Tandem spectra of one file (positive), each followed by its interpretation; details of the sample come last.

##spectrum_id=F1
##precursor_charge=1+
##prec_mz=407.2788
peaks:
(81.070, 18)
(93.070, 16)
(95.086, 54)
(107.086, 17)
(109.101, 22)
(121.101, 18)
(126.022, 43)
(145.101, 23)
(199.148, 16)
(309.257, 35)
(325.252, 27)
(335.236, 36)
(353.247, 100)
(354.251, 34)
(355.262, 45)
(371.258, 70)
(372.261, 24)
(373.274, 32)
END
Likely formula C24H38O5 ([M+H]+, ion C24H39O5+). Class: Steroids and steroid derivatives. Estimated probability 0.97. Retention time: 5.0 min.
Peak assignments: 371.258 = C24H35O3+; 353.247 = C24H33O2+; 335.236 = C24H31O+; 325.252 = C23H33O+; 309.257 = C23H33+; 199.148 = C15H19+; 145.101 = C11H13+; 121.101 = C9H13+; 109.101 = C8H13+; 107.086 = C8H11+; 95.086 = C7H11+; 93.070 = C7H9+; 81.070 = C6H9+

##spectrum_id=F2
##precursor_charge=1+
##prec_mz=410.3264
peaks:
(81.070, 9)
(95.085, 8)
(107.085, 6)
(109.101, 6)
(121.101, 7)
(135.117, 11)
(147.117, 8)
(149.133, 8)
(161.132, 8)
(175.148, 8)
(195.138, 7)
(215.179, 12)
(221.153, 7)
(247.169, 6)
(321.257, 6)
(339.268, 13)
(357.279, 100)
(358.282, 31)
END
C24H40O4, seen as [M+NH4]+. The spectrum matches Deoxycholic acid, CC(CCC(=O)O)C1CCC2C3CCC4CC(O)CCC4(C)C3CC(O)C12C (MSI level 2). The isomer ChenoDeoxyCholic acid (CC(CCC(=O)O)C1CCC2C3C(O)CC4CC(O)CCC4(C)C3CCC12C) fits about as well. Class: Lipids and lipid-like molecules > Steroids and steroid derivatives. Retention time: 5.0 min.
Peak assignments: 357.279 = C24H37O2+; 339.268 = C24H35O+; 321.257 = C24H33+; 221.153 = C14H21O2+; 215.179 = C16H23+; 195.138 = C12H19O2+; 175.148 = C13H19+; 161.132 = C12H17+; 149.133 = C11H17+; 147.117 = C11H15+; 135.117 = C10H15+; 121.101 = C9H13+; 109.101 = C8H13+; 107.085 = C8H11+; 95.085 = C7H11+; 81.070 = C6H9+

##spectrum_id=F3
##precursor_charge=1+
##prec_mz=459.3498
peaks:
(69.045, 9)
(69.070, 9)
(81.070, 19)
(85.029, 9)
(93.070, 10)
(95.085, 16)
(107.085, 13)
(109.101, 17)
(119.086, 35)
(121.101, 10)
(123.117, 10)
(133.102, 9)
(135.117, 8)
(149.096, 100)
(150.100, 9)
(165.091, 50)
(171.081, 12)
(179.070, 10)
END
Ion formula C29H47O4+; adduct and structure open. Class: Prenol lipids. Estimated probability 0.97. Retention time: 5.0 min.
Peak assignments: 179.070 = C10H11O3+; 171.081 = C12H11O+; 165.091 = C10H13O2+; 149.096 = C10H13O+; 135.117 = C10H15+; 133.102 = C10H13+; 123.117 = C9H15+; 121.101 = C9H13+; 119.086 = C9H11+; 109.101 = C8H13+; 107.085 = C8H11+; 95.085 = C7H11+; 93.070 = C7H9+; 85.029 = C4H5O2+; 81.070 = C6H9+; 69.070 = C5H9+

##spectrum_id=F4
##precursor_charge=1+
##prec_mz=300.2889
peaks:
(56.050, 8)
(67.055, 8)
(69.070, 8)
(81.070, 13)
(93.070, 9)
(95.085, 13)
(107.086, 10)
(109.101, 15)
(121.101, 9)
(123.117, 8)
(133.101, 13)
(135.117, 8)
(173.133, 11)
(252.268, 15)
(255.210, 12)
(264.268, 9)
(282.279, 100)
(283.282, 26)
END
Likely formula C18H37NO2 ([M+H]+, ion C18H38NO2+). Estimated probability 1.00. Retention time: 5.0 min.
Peak assignments: 282.279 = C18H36NO+; 264.268 = C18H34N+; 252.268 = C17H34N+; 135.117 = C10H15+; 133.101 = C10H13+; 123.117 = C9H15+; 121.101 = C9H13+; 109.101 = C8H13+; 107.086 = C8H11+; 95.085 = C7H11+; 93.070 = C7H9+; 81.070 = C6H9+; 69.070 = C5H9+; 67.055 = C5H7+; 56.050 = C3H6N+

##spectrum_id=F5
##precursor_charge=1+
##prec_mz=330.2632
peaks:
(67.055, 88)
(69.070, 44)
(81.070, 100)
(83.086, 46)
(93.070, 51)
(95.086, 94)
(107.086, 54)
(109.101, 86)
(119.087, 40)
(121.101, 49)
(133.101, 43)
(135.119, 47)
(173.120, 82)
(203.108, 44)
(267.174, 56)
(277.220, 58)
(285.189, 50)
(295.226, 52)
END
Ion formula C18H36NO4+; adduct and structure open. Estimated probability 1.00. Retention time: 5.0 min.
Peak assignments: 295.226 = C18H31O3+; 173.120 = C12H15N+•; 133.101 = C10H13+; 121.101 = C9H13+; 109.101 = C8H13+; 107.086 = C8H11+; 95.086 = C7H11+; 93.070 = C7H9+; 83.086 = C6H11+; 81.070 = C6H9+; 69.070 = C5H9+; 67.055 = C5H7+

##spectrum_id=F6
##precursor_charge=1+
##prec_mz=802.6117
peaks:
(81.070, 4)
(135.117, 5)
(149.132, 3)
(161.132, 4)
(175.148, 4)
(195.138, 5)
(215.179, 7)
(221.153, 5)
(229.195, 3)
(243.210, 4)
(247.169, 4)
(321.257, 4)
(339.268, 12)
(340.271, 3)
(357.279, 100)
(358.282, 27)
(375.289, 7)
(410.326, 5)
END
No annotation. Retention time: 5.0 min.

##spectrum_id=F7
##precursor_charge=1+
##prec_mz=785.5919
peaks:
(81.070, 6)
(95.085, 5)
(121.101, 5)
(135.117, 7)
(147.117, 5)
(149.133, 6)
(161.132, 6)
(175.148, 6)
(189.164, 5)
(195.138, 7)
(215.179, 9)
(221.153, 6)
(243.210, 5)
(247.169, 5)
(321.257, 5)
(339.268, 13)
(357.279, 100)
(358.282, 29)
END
Ion formula C48H81O8+; adduct and structure open. Estimated probability 1.00. Retention time: 5.0 min.
Candidates for C24H40O4 [2M+H]+, with the chance of each: 0.30 Deoxycholic acid, CC(CCC(=O)O)C1CCC2C3CCC4CC(O)CCC4(C)C3CC(O)C12C; 0.13 ChenoDeoxyCholic acid, CC(CCC(=O)O)C1CCC2C3C(O)CC4CC(O)CCC4(C)C3CCC12C; 0.05 Hyodeoxycholic acid, CC(CCC(=O)O)C1CCC2C3CC(O)C4CC(O)CCC4(C)C3CCC12C; 0.04 CC(CCC(=O)O)C1CCC2C3CCC4CC(O)CCC4(C)C3C(O)CC12C; 0.03 1beta,3alpha-Dihydroxy-5beta-cholan-24-oic Acid, CC(CCC(=O)O)C1CCC2C3CCC4CC(O)CC(O)C4(C)C3CCC12C; 0.45 something else
Peak assignments: 357.279 = C24H37O2+; 339.268 = C24H35O+; 321.257 = C24H33+; 247.169 = C16H23O2+; 243.210 = C18H27+; 221.153 = C14H21O2+; 215.179 = C16H23+; 195.138 = C12H19O2+; 189.164 = C14H21+; 175.148 = C13H19+; 161.132 = C12H17+; 149.133 = C11H17+; 147.117 = C11H15+; 135.117 = C10H15+; 121.101 = C9H13+; 95.085 = C7H11+; 81.070 = C6H9+

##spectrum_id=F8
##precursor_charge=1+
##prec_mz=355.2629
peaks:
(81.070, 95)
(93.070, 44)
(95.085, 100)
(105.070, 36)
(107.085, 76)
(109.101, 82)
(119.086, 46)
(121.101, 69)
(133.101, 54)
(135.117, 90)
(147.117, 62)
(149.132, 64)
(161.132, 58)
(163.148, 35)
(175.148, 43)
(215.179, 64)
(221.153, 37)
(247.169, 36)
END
Ion formula C24H35O2+; adduct and structure open. Class: Steroids and steroid derivatives. May be an in-source fragment. Estimated probability 1.00. Retention time: 5.0 min.
Peak assignments: 247.169 = C16H23O2+; 221.153 = C14H21O2+; 215.179 = C16H23+; 175.148 = C13H19+; 163.148 = C12H19+; 161.132 = C12H17+; 149.132 = C11H17+; 147.117 = C11H15+; 135.117 = C10H15+; 133.101 = C10H13+; 121.101 = C9H13+; 119.086 = C9H11+; 109.101 = C8H13+; 107.085 = C8H11+; 105.070 = C8H9+; 95.085 = C7H11+; 93.070 = C7H9+; 81.070 = C6H9+

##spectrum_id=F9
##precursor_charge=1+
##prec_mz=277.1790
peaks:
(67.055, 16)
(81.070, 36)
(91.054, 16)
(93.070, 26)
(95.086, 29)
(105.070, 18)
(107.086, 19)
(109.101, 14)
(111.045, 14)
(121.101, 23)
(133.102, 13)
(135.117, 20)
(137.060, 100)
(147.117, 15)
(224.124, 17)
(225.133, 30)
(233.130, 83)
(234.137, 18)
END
Ion formula C17H25O3+; adduct and structure open. Estimated probability 1.00. Retention time: 5.1 min.
Candidates for C17H24O3 [M+H]+, with the chance of each: 0.15 shogaol, CCCCCC=CC(=O)CCc1ccc(O)c(OC)c1; 0.85 something else
Peak assignments: 147.117 = C11H15+; 137.060 = C8H9O2+; 135.117 = C10H15+; 133.102 = C10H13+; 121.101 = C9H13+; 109.101 = C8H13+; 107.086 = C8H11+; 105.070 = C8H9+; 95.086 = C7H11+; 93.070 = C7H9+; 91.054 = C7H7+; 81.070 = C6H9+; 67.055 = C5H7+

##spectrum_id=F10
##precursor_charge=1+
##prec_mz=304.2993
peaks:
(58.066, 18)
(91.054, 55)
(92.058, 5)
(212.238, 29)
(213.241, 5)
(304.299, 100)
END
[M]+ of C21H38N: Benzododecinium, CCCCCCCCCCCC[N+](C)(C)Cc1ccccc1, or an isomer much like it. Estimated probability 0.96. Retention time: 5.1 min.
Candidates for C21H38N [M]+, with the chance of each: 0.96 Benzododecinium, CCCCCCCCCCCC[N+](C)(C)Cc1ccccc1; 0.04 something else
Peak assignments: 304.299 = precursor; 212.238 = C14H30N+; 91.054 = C7H7+; 58.066 = C3H8N+

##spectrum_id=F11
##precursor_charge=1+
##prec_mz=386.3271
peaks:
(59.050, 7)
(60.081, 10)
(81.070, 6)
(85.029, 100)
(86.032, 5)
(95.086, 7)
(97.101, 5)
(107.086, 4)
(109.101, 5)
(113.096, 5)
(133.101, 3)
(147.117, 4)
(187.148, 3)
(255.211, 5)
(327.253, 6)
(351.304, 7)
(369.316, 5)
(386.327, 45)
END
Level 3: CAR 15:0 | C22H43NO4 | [M+H]+. Retention time: 5.1 min.
Peak assignments: 386.327 = precursor; 327.253 = C19H35O4+; 255.211 = C19H27+; 113.096 = C7H13O+; 109.101 = C8H13+; 97.101 = C7H13+; 95.086 = C7H11+; 85.029 = C4H5O2+; 81.070 = C6H9+; 60.081 = C3H10N+; 59.050 = C3H7O+

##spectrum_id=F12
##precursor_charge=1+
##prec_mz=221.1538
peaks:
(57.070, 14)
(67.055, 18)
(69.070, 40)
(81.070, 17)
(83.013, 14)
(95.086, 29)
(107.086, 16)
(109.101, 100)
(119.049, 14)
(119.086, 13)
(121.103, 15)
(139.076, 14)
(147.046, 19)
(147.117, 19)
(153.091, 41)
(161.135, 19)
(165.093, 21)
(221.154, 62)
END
Ion formula C14H21O2+; adduct and structure open. Estimated probability 1.00. Retention time: 5.1 min.
Peak assignments: 221.154 = precursor; 153.091 = C9H13O2+; 147.117 = C11H15+; 139.076 = C8H11O2+; 119.086 = C9H11+; 119.049 = C8H7O+; 109.101 = C8H13+; 107.086 = C8H11+; 95.086 = C7H11+; 83.013 = C4H3O2+; 81.070 = C6H9+; 69.070 = C5H9+; 67.055 = C5H7+; 57.070 = C4H9+

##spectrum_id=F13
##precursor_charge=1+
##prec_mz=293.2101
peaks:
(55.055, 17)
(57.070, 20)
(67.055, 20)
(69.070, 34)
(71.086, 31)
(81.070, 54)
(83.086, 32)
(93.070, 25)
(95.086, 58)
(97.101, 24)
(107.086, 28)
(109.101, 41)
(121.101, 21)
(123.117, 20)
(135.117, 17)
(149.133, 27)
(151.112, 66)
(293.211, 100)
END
Ion formula C18H29O3+; adduct and structure open. Estimated probability 1.00. Retention time: 5.1 min.
Peak assignments: 293.211 = precursor; 151.112 = C10H15O+; 149.133 = C11H17+; 135.117 = C10H15+; 123.117 = C9H15+; 121.101 = C9H13+; 109.101 = C8H13+; 107.086 = C8H11+; 97.101 = C7H13+; 95.086 = C7H11+; 93.070 = C7H9+; 83.086 = C6H11+; 81.070 = C6H9+; 71.086 = C5H11+; 69.070 = C5H9+; 67.055 = C5H7+; 57.070 = C4H9+; 55.055 = C4H7+

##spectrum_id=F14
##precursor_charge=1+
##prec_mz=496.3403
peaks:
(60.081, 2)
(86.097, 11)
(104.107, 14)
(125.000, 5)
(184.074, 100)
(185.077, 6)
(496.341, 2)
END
lysophosphatidylcholine; LPC 16:0; C24H50NO7P; [M+H]+. Retention time: 5.2 min.
Peak assignments: 496.341 = precursor; 184.074 = C5H15NO4P+; 125.000 = C2H6O4P+; 104.107 = C5H14NO+; 86.097 = C5H12N+

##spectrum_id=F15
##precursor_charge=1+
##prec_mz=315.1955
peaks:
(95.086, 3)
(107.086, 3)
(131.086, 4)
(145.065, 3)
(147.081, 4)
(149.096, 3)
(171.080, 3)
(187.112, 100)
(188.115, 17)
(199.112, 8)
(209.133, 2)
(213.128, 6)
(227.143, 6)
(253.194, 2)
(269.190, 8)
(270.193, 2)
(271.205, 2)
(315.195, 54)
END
Level 2: 1,4a-dimethyl-9-oxo-7-propan-2-yl-3,4,10,10a-tetrahydro-2H-phenanthrene-1-carboxylic acid | C20H26O3 | [M+H]+ | CC(C)c1ccc2c(c1)C(=O)CC1C(C)(C(=O)O)CCCC21C. Belongs to Lipids and lipid-like molecules > Prenol lipids. Retention time: 5.2 min.
Peak assignments: 315.195 = precursor; 271.205 = C19H27O+; 269.190 = C19H25O+; 253.194 = C19H25+; 227.143 = C16H19O+; 213.128 = C15H17O+; 209.133 = C16H17+; 199.112 = C14H15O+; 187.112 = C13H15O+; 171.080 = C12H11O+; 147.081 = C10H11O+; 145.065 = C10H9O+; 131.086 = C10H11+; 107.086 = C8H11+

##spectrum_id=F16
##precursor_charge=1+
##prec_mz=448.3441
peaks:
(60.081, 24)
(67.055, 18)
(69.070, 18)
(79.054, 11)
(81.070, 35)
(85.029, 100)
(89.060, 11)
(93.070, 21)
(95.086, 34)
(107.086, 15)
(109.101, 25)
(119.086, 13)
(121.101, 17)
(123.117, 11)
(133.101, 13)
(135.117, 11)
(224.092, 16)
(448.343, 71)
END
C27H45NO4, [M+H]+: CAR 20:4 or an isomer (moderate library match). Belongs to acylcarnitine. Retention time: 5.2 min.
Peak assignments: 448.343 = precursor; 135.117 = C10H15+; 133.101 = C10H13+; 123.117 = C9H15+; 121.101 = C9H13+; 119.086 = C9H11+; 109.101 = C8H13+; 107.086 = C8H11+; 95.086 = C7H11+; 93.070 = C7H9+; 85.029 = C4H5O2+; 81.070 = C6H9+; 79.054 = C6H7+; 69.070 = C5H9+; 67.055 = C5H7+; 60.081 = C3H10N+

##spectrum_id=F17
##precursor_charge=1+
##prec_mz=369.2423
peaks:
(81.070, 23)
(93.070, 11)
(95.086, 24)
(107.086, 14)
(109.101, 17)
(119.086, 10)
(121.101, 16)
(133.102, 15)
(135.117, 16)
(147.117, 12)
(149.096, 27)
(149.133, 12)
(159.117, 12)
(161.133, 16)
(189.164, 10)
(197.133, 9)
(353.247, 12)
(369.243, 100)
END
Best ion formula, uncertain: C24H33O3+. Estimated probability 0.78. Retention time: 5.2 min.
Peak assignments: 369.243 = precursor; 197.133 = C15H17+; 189.164 = C14H21+; 161.133 = C12H17+; 159.117 = C12H15+; 149.133 = C11H17+; 149.096 = C10H13O+; 147.117 = C11H15+; 135.117 = C10H15+; 133.102 = C10H13+; 121.101 = C9H13+; 119.086 = C9H11+; 109.101 = C8H13+; 107.086 = C8H11+; 95.086 = C7H11+; 93.070 = C7H9+; 81.070 = C6H9+

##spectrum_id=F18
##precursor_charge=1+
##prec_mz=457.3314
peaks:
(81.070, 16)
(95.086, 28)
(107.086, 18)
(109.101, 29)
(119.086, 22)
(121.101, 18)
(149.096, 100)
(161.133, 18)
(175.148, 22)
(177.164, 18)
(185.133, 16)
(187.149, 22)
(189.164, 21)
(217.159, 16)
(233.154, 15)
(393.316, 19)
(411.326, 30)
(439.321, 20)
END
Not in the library, but it fragments like Betulonic acid (C=C(C)C1CCC2(C(=O)O)CCC3(C)C(CCC4C5(C)CCC(=O)C(C)(C)C5CCC43C)C12) offset by +1.9793 = +O -CH2. That gives C29H44O4 ([M+H]+). The scaffold is a hypothesis. Retention time: 5.2 min.
Peak assignments: 439.321 = C29H43O3+; 411.326 = C28H43O2+; 393.316 = C28H41O+; 233.154 = C15H21O2+; 217.159 = C15H21O+; 189.164 = C14H21+; 187.149 = C14H19+; 185.133 = C14H17+; 177.164 = C13H21+; 175.148 = C13H19+; 161.133 = C12H17+; 149.096 = C10H13O+; 121.101 = C9H13+; 119.086 = C9H11+; 109.101 = C8H13+; 107.086 = C8H11+; 95.086 = C7H11+; 81.070 = C6H9+

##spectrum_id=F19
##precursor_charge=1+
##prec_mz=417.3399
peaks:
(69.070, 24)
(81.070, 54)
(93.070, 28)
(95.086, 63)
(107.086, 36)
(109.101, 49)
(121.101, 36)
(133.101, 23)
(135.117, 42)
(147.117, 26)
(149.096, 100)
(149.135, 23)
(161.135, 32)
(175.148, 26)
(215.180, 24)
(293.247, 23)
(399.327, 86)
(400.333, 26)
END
Ion formula C27H45O3+; adduct and structure open. Class: Steroids and steroid derivatives. Estimated probability 1.00. Retention time: 5.2 min.
Peak assignments: 400.333 = C27H44O2+•; 399.327 = C27H43O2+; 293.247 = C19H33O2+; 215.180 = C16H23+; 175.148 = C13H19+; 149.096 = C10H13O+; 147.117 = C11H15+; 135.117 = C10H15+; 133.101 = C10H13+; 121.101 = C9H13+; 109.101 = C8H13+; 107.086 = C8H11+; 95.086 = C7H11+; 93.070 = C7H9+; 81.070 = C6H9+; 69.070 = C5H9+

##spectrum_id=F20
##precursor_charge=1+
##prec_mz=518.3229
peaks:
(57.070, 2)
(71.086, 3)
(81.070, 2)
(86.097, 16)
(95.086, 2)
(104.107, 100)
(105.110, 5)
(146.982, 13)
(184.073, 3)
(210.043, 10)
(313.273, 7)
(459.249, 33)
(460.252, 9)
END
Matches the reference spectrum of LPC 16:0: C24H50NO7P, ion [M+Na]+. Branching and the place of the chain on the backbone are not determined. Retention time: 5.2 min.
Peak assignments: 459.249 = C21H41NaO7P+; 313.273 = C19H37O3+; 146.982 = C2H5NaO4P+; 104.107 = C5H14NO+; 95.086 = C7H11+; 86.097 = C5H12N+; 81.070 = C6H9+; 71.086 = C5H11+; 57.070 = C4H9+

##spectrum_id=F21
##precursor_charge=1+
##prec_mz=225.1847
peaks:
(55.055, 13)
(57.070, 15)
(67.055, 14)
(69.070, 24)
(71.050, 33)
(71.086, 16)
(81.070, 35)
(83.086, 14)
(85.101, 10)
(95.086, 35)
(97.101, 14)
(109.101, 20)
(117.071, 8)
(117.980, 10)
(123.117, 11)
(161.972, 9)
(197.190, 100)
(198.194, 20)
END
Ion formula C14H25O2+; adduct and structure open. Class: Fatty Acyls. Estimated probability 1.00. Retention time: 5.2 min.
Peak assignments: 197.190 = C13H25O+; 123.117 = C9H15+; 109.101 = C8H13+; 97.101 = C7H13+; 95.086 = C7H11+; 85.101 = C6H13+; 83.086 = C6H11+; 81.070 = C6H9+; 71.086 = C5H11+; 71.050 = C4H7O+; 69.070 = C5H9+; 67.055 = C5H7+; 57.070 = C4H9+; 55.055 = C4H7+

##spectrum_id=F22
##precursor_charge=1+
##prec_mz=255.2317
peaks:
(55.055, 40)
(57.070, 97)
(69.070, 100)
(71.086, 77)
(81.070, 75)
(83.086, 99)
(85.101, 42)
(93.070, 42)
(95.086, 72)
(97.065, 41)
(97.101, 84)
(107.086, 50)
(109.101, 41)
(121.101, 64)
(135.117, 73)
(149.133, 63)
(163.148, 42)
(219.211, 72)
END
Ion formula C16H31O2+; adduct and structure open. Class: Fatty Acyls. Estimated probability 1.00. Retention time: 5.2 min.
Peak assignments: 219.211 = C16H27+; 135.117 = C10H15+; 121.101 = C9H13+; 109.101 = C8H13+; 107.086 = C8H11+; 97.101 = C7H13+; 97.065 = C6H9O+; 95.086 = C7H11+; 93.070 = C7H9+; 85.101 = C6H13+; 83.086 = C6H11+; 81.070 = C6H9+; 71.086 = C5H11+; 69.070 = C5H9+; 57.070 = C4H9+; 55.055 = C4H7+

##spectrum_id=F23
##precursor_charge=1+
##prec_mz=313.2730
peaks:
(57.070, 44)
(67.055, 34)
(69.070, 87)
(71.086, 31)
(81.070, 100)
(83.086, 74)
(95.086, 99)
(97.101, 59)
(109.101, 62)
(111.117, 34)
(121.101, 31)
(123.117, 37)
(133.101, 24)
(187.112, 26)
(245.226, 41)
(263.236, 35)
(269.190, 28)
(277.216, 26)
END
Ion formula C19H37O3+; adduct and structure open. Estimated probability 1.00. Retention time: 5.2 min.
Peak assignments: 263.236 = C18H31O+; 245.226 = C18H29+; 133.101 = C10H13+; 123.117 = C9H15+; 121.101 = C9H13+; 111.117 = C8H15+; 109.101 = C8H13+; 97.101 = C7H13+; 95.086 = C7H11+; 83.086 = C6H11+; 81.070 = C6H9+; 71.086 = C5H11+; 69.070 = C5H9+; 67.055 = C5H7+; 57.070 = C4H9+

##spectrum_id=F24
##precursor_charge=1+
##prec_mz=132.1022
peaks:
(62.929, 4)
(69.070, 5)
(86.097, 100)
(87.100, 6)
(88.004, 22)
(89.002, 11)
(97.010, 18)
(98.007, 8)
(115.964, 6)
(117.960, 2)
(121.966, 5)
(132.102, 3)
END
Likely formula C6H13NO2 ([M+H]+, ion C6H14NO2+). Class: Carboxylic acids and derivatives. Estimated probability 0.99. Retention time: 5.2 min.
Candidates for C6H13NO2 [M+H]+, with the chance of each: 0.13 Leucine, CC(C)CC(N)C(=O)O; 0.06 Isoleucine, CCC(C)C(N)C(=O)O; 0.04 Norleucine, CCCCC(N)C(=O)O; 0.77 something else
Peak assignments: 132.102 = precursor; 86.097 = C5H12N+; 69.070 = C5H9+

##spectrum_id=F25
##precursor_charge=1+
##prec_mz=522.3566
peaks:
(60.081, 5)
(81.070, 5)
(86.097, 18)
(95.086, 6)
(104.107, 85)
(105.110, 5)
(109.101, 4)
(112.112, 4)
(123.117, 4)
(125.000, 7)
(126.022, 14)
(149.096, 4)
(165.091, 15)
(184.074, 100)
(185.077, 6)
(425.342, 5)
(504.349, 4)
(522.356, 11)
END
Level 3: LPC 18:1 | C26H52NO7P | [M+H]+. The chain is known only by its carbons and double bonds. Retention time: 5.3 min.
Peak assignments: 522.356 = precursor; 184.074 = C5H15NO4P+; 165.091 = C10H13O2+; 149.096 = C10H13O+; 125.000 = C2H6O4P+; 123.117 = C9H15+; 112.112 = C7H14N+; 109.101 = C8H13+; 104.107 = C5H14NO+; 95.086 = C7H11+; 86.097 = C5H12N+; 81.070 = C6H9+; 60.081 = C3H10N+

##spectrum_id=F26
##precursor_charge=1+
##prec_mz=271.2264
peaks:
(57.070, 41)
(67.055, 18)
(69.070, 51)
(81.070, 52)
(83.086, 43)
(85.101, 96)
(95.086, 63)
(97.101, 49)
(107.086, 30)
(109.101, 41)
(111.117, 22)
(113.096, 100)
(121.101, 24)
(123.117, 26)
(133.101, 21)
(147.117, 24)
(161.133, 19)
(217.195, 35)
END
Likely formula C16H30O3 ([M+H]+, ion C16H31O3+). Estimated probability 0.92. Retention time: 5.3 min.
Candidates for C16H30O3 [M+H]+, with the chance of each: 0.30 10-keto palmitic acid, CCCCCCC(=O)CCCCCCCCC(=O)O; 0.70 something else
Peak assignments: 217.195 = C16H25+; 147.117 = C11H15+; 133.101 = C10H13+; 123.117 = C9H15+; 121.101 = C9H13+; 113.096 = C7H13O+; 111.117 = C8H15+; 109.101 = C8H13+; 107.086 = C8H11+; 97.101 = C7H13+; 95.086 = C7H11+; 85.101 = C6H13+; 83.086 = C6H11+; 81.070 = C6H9+; 69.070 = C5H9+; 67.055 = C5H7+; 57.070 = C4H9+

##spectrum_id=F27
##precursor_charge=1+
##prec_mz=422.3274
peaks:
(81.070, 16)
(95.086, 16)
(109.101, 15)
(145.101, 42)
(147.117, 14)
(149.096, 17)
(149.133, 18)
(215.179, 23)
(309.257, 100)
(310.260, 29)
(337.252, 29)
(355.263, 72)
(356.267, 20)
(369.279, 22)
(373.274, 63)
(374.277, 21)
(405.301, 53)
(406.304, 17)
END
[M+NH4]+ of C25H40O4: methyl (3alpha)-3-hydroxy-12-oxocholan-24-oate, COC(=O)CCC(C)C1CCC2C3CCC4CC(O)CCC4(C)C3CC(=O)C12C, or an isomer much like it. Class: Steroids and steroid derivatives. Estimated probability 0.90. Retention time: 5.3 min.
Candidates for C25H40O4 [M+NH4]+, with the chance of each: 0.35 methyl (3alpha)-3-hydroxy-12-oxocholan-24-oate, COC(=O)CCC(C)C1CCC2C3CCC4CC(O)CCC4(C)C3CC(=O)C12C; 0.09 COC1CCC2(C)C(CCC3C2CC(=O)C2(C)C(C(C)CCC(=O)O)CCC32)C1; 0.03 COC(=O)CCC(C)C1CCC2C3CCC4CCCCC4(C)C3C(O)C(=O)C12C; 0.53 something else
Peak assignments: 405.301 = C25H41O4+; 373.274 = C24H37O3+; 369.279 = C25H37O2+; 355.263 = C24H35O2+; 337.252 = C24H33O+; 309.257 = C23H33+; 215.179 = C16H23+; 149.133 = C11H17+; 149.096 = C10H13O+; 147.117 = C11H15+; 145.101 = C11H13+; 109.101 = C8H13+; 95.086 = C7H11+; 81.070 = C6H9+

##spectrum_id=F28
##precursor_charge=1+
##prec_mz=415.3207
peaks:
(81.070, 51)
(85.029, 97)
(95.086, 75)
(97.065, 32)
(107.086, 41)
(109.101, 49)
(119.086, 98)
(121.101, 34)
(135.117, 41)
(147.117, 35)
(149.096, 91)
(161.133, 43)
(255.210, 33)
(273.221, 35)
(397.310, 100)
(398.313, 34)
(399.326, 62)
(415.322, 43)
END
Ion formula C27H43O3+; adduct and structure open. Class: Steroids and steroid derivatives. Estimated probability 1.00. Retention time: 5.3 min.
Peak assignments: 415.322 = precursor; 397.310 = C27H41O2+; 273.221 = C19H29O+; 255.210 = C19H27+; 161.133 = C12H17+; 149.096 = C10H13O+; 147.117 = C11H15+; 135.117 = C10H15+; 121.101 = C9H13+; 119.086 = C9H11+; 109.101 = C8H13+; 107.086 = C8H11+; 97.065 = C6H9O+; 95.086 = C7H11+; 85.029 = C4H5O2+; 81.070 = C6H9+

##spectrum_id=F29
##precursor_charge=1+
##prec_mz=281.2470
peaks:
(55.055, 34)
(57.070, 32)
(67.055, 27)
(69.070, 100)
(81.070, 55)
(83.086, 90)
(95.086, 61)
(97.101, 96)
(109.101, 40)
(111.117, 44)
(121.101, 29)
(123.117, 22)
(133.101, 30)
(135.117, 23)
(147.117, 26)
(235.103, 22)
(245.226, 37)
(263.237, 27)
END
Ion formula C18H33O2+; adduct and structure open. Class: Fatty Acyls. Estimated probability 1.00. Retention time: 5.3 min.
Peak assignments: 263.237 = C18H31O+; 245.226 = C18H29+; 147.117 = C11H15+; 135.117 = C10H15+; 133.101 = C10H13+; 123.117 = C9H15+; 121.101 = C9H13+; 111.117 = C8H15+; 109.101 = C8H13+; 97.101 = C7H13+; 95.086 = C7H11+; 83.086 = C6H11+; 81.070 = C6H9+; 69.070 = C5H9+; 67.055 = C5H7+; 57.070 = C4H9+; 55.055 = C4H7+

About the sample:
Organism: Mus musculus
Mass spectrometer: Q-Exactive
Preparation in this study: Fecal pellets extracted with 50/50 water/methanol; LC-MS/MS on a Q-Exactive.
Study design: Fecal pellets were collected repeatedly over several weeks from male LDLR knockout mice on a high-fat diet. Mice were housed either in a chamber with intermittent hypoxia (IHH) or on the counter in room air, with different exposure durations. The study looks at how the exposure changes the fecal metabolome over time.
Medium: high-fat diet
Time: collection 2
Latitude and longitude as deposited: 32.84 N, 117.26 W
Genotype: LDLR knockout
Extract: 50/50 water/methanol
Material: feces
Cage: 12
Treatment: room air control
Setting: On counter
Dose: 4 weeks
Study: Mouse Fecal Metabolites
Tags: Mouse, Fecal, Feces
